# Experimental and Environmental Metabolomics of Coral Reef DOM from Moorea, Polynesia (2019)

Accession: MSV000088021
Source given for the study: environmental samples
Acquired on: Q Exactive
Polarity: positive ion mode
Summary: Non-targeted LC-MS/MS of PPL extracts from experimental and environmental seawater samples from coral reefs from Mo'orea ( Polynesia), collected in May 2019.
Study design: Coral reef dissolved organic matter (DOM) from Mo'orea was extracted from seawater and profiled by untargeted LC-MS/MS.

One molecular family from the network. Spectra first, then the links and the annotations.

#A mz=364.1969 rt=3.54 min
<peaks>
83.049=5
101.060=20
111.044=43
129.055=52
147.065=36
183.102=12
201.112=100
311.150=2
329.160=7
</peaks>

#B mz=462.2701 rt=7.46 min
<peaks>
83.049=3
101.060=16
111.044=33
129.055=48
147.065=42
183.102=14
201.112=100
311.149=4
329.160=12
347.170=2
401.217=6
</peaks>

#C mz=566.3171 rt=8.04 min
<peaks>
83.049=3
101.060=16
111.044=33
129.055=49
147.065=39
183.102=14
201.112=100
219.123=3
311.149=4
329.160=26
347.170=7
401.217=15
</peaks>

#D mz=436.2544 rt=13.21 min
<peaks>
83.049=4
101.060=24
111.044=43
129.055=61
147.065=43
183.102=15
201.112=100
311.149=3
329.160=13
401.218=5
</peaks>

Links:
B = D +C2H2 (26.016)
D = A +C4H8O (72.057)
C = D +C6H10O3 (130.063)

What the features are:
D: (AA-BD)2 linear, O=C(O)CCCCC(=O)OCCCCOC(=O)CCCCC(=O)OCCCCO or a close isomer (C20H34O9, [M+NH4]+). Likely class: Hydroxy acids and derivatives.
B: Ion C22H40NO9+, likely [M+NH4]+ of C22H36O9; structure open.
A: Ion C16H30NO8+, likely [M+NH4]+ of C16H26O8; structure open. Confidence 1.00.
C: Fragments: 401.217 C20H33O8+, 329.160 C16H25O7+, 201.112 C10H17O4+, 183.102 C10H15O3+, 111.044 C6H7O2+, 101.060 C5H9O2+. Ion C26H48NO12+, likely [M+NH4]+ of C26H44O12; structure open. Confidence 0.97.
